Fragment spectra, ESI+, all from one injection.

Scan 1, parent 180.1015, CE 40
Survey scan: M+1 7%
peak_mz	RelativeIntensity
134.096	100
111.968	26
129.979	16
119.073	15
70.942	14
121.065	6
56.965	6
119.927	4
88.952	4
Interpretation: Likely formula C10H13NO2 ([M+H]+, ion C10H14NO2+). Retention time: 6.5 min.
Peak assignments: 134.096 = C9H12N+ (CH2O2 lost); 121.065 = C8H9O+ (C2H5NO lost); 119.073 = C8H9N+•

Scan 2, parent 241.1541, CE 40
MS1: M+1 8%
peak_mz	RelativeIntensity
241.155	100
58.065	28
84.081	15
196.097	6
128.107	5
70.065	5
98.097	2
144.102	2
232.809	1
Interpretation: Composition C12H21N2O3+; not identified further. Retention time: 6.3 min.
Peak assignments: 241.155 = precursor; 196.097 = C10H14NO3+ (C2H7N lost); 144.102 = C7H14NO2+ (C5H7NO lost); 128.107 = C7H14NO+; 98.097 = C6H12N+; 84.081 = C5H10N+; 70.065 = C4H8N+; 58.065 = C3H8N+
Candidates, with the chance of each: N,N-dimethyl-prolyl-proline, C[N+]1(C)CCCC1C(=O)N1CCCC1C(=O)O as [M]+, p=0.30; CN(C)CCC=CC(=O)N1CCCC1C(=O)O as [M+H]+ (in silico), p=0.03; something else, p=0.67

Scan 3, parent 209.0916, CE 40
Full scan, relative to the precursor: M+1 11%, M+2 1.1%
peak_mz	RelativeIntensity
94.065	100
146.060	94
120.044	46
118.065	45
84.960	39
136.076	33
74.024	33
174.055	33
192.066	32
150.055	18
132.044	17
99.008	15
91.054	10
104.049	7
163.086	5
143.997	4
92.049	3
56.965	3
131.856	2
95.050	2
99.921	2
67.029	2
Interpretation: C10H12N2O3, seen as [M+H]+. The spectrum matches Kynurenine, Nc1ccccc1C(=O)CC(N)C(=O)O (MSI level 2). Isomers are not excluded. Retention time: 6.5 min.
Peak assignments: 192.066 = C10H10NO3+ (NH3 lost); 174.055 = C10H8NO2+ (H2O + NH3 lost); 150.055 = C8H8NO2+ (C2H5NO lost); 146.060 = C9H8NO+ (CH5NO2 lost); 136.076 = C8H10NO+ (piece *CC(=O)c1ccccc1N); 132.044 = C8H6NO+ (C2H7NO2 lost); 120.044 = C7H6NO+ (piece *C(=O)c1ccccc1N); 118.065 = C8H8N+ (C2H5NO3 lost); 104.049 = C7H6N+; 99.008 = C4H3O3+; 94.065 = C6H8N+ (piece *c1ccccc1N); 74.024 = C2H4NO2+

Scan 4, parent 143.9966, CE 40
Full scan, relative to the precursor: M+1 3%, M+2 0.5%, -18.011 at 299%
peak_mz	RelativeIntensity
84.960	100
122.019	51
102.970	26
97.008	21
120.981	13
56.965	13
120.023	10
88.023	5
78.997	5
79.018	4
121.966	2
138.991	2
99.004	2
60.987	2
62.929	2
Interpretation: No confident match or formula. Retention time: 6.5 min.

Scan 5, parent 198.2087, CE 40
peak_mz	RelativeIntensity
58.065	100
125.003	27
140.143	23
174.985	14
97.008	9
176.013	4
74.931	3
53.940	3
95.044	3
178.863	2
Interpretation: Unknown. Retention time: 6.8 min.

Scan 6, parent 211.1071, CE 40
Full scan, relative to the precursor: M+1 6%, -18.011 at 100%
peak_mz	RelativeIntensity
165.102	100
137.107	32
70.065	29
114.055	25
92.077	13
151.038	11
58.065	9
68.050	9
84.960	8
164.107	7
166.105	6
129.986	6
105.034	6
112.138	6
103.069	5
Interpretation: Likely formula C10H14N2O3 ([M+H]+, ion C10H15N2O3+). Retention time: 6.7 min.
Peak assignments: 165.102 = C9H13N2O+ (CH2O2 lost); 151.038 = C8H7O3+ (C2H8N2 lost); 137.107 = C8H13N2+ (C2H2O3 lost); 114.055 = C5H8NO2+ (C5H7NO lost); 105.034 = C7H5O+; 70.065 = C4H8N+; 68.050 = C4H6N+; 58.065 = C3H8N+
Candidates for C10H14N2O3 [M+H]+, with the chance of each: Pelopurin A, O=C1C2CCCN2C(=O)C2(O)CCCN12, p=0.24; O=C(O)C1CCCN1C(=O)C1=NCCC1 (in silico), p=0.09; something else, p=0.67

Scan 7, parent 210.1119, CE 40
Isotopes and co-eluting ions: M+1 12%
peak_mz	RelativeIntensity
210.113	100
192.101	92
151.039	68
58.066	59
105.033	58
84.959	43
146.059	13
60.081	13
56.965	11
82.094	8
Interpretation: Composition C11H16NO3+; not identified further. Retention time: 6.6 min.
Peak assignments: 210.113 = precursor; 192.101 = C11H14NO2+ (H2O lost); 151.039 = C8H7O3+ (C3H9N lost); 146.059 = C9H8NO+ (C2H8O2 lost); 105.033 = C7H5O+; 60.081 = C3H10N+; 58.066 = C3H8N+

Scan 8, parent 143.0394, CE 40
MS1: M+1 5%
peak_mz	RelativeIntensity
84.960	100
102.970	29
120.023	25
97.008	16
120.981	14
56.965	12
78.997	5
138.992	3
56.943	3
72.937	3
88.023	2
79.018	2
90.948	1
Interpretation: No confident match or formula. Retention time: 6.5 min.

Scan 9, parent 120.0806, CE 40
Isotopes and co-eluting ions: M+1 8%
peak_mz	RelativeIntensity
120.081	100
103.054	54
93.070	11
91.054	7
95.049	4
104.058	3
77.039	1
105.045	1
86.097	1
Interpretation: Composition C8H10N+; not identified further. Possibly formed in the source. Retention time: 6.3 min.
Peak assignments: 120.081 = precursor; 103.054 = C8H7+ (NH3 lost); 93.070 = C7H9+ (HCN lost); 91.054 = C7H7+ (CH3N lost)

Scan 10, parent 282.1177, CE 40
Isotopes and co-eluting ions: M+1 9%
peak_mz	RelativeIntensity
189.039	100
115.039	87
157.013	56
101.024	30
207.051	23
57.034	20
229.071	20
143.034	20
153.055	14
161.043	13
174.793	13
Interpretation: Likely formula C10H16O8 ([M+NH4]+, ion C10H20NO8+). Retention time: 6.6 min.
Peak assignments: 229.071 = C10H13O6+ (2 H2O + NH3 lost); 189.039 = C7H9O6+ (C3H11NO2 lost); 153.055 = C8H9O3+; 143.034 = C6H7O4+; 115.039 = C5H7O3+; 101.024 = C4H5O3+; 57.034 = C3H5O+

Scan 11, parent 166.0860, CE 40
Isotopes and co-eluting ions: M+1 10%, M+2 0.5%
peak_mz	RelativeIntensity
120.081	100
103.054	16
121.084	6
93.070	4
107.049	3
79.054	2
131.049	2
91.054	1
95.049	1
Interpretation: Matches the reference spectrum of Phenylalanine. Formula C9H11NO2, ion [M+H]+, structure NC(Cc1ccccc1)C(=O)O. A positional isomer or stereoisomer could give the same spectrum. Retention time: 6.3 min.
Peak assignments: 131.049 = C9H7O+ (H2O + NH3 lost); 120.081 = C8H10N+ (CH2O2 lost); 107.049 = C7H7O+ (C2H5NO lost); 103.054 = C8H7+ (CH5NO2 lost); 93.070 = C7H9+ (C2H3NO2 lost); 91.054 = C7H7+ (C2H5NO2 lost); 79.054 = C6H7+ (C3H5NO2 lost)

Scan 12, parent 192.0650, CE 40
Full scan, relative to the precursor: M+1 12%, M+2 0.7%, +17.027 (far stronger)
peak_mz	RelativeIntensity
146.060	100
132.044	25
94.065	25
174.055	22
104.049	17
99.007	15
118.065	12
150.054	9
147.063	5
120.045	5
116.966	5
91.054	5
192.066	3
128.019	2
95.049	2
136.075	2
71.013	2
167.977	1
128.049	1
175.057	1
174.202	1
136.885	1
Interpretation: Composition C10H10NO3+; not identified further. Retention time: 6.5 min.
Peak assignments: 192.066 = precursor; 174.055 = C10H8NO2+ (H2O lost); 150.054 = C8H8NO2+ (C2H2O lost); 146.060 = C9H8NO+ (CH2O2 lost); 132.044 = C8H6NO+ (C2H4O2 lost); 120.045 = C7H6NO+ (C3H4O2 lost); 118.065 = C8H8N+ (C2H2O3 lost); 104.049 = C7H6N+ (C3H4O3 lost); 99.007 = C4H3O3+ (C6H7N lost); 94.065 = C6H8N+ (C4H2O3 lost); 91.054 = C7H7+

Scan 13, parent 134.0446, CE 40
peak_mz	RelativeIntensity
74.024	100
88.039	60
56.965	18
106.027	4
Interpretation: C4H7NO4, seen as [M+H]+; assigned to Aspartic acid, NC(CC(=O)O)C(=O)O. Retention time: 6.6 min.
Peak assignments: 88.039 = C3H6NO2+ (CH2O2 lost); 74.024 = C2H4NO2+ (C2H4O2 lost)
Candidates for C4H7NO4 [M+H]+, with the chance of each: Aspartic acid, NC(CC(=O)O)C(=O)O, p=0.92; something else, p=0.08

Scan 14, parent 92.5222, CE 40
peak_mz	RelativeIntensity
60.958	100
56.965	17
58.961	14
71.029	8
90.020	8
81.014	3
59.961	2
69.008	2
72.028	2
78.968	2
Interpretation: Unknown. Retention time: 6.2 min.

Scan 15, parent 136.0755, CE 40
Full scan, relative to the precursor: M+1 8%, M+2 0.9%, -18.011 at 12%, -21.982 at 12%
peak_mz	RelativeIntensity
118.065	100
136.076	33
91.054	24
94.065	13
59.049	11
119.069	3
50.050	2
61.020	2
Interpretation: Composition C8H10NO+; not identified further. Possibly formed in the source. Retention time: 6.5 min.
Peak assignments: 136.076 = precursor; 118.065 = C8H8N+ (H2O lost); 94.065 = C6H8N+ (C2H2O lost); 91.054 = C7H7+ (CH3NO lost); 59.049 = C3H7O+ (C5H3N lost)

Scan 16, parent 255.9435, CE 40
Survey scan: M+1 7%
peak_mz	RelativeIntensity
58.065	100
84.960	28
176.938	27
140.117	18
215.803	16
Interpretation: Unknown. Retention time: 6.4 min.

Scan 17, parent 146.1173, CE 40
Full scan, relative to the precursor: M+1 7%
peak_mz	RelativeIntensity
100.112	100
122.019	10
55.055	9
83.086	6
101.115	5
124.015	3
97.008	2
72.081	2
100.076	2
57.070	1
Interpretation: Composition C7H16NO2+; not identified further. Likely class: Carboxylic acids and derivatives. Retention time: 6.7 min.
Peak assignments: 100.112 = C6H14N+ (CH2O2 lost); 83.086 = C6H11+ (CH5NO2 lost); 55.055 = C4H7+ (C3H9NO2 lost)

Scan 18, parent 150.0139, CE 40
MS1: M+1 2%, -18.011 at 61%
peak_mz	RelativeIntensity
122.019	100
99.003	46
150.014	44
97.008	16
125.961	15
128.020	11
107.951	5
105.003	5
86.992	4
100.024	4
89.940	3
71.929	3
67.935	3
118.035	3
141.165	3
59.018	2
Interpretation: Unassigned. Retention time: 6.8 min.

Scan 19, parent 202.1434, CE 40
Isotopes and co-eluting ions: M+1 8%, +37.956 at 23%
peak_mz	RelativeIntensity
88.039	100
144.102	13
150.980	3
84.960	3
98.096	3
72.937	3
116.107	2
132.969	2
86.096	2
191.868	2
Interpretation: Likely formula C10H19NO3 ([M+H]+, ion C10H20NO3+). Likely class: Carboxylic acids and derivatives. Retention time: 6.8 min.
Peak assignments: 144.102 = C7H14NO2+ (C3H6O lost); 88.039 = C3H6NO2+
Candidates for C10H19NO3 [M+H]+, with the chance of each: CC(=O)CCNC(CC(C)C)C(=O)O (in silico), p=0.21; something else, p=0.79

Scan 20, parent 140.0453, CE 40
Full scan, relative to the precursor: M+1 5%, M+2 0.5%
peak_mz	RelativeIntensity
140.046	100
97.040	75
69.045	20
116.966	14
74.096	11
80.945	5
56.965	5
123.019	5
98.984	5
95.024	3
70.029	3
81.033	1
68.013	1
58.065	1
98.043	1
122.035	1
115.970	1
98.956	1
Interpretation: Likely formula C5H5N3O2 ([M+H]+, ion C5H6N3O2+). Retention time: 6.4 min.
Peak assignments: 140.046 = precursor; 123.019 = C5H3N2O2+ (NH3 lost); 97.040 = C4H5N2O+ (HNCO lost); 69.045 = C3H5N2+ (C2HNO2 lost)
Candidates for C5H5N3O2 [M+H]+, with the chance of each: 5-Formyl-cytosine, Nc1[nH]c(=O)ncc1C=O, p=0.33; 5-methanimidoyl-1H-pyrimidine-2,4-dione, N=Cc1c[nH]c(=O)[nH]c1=O, p=0.05; 5-hydroxy-3,4-dihydro-1H-pyrrolo[2,3-d]imidazol-2-one, O=c1[nH]c2cc(O)[nH]c2[nH]1, p=0.04; something else, p=0.58

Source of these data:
Source: Canis lupus familiaris
Acquired on: Thermo Q Exactive Orbitrap
Sample: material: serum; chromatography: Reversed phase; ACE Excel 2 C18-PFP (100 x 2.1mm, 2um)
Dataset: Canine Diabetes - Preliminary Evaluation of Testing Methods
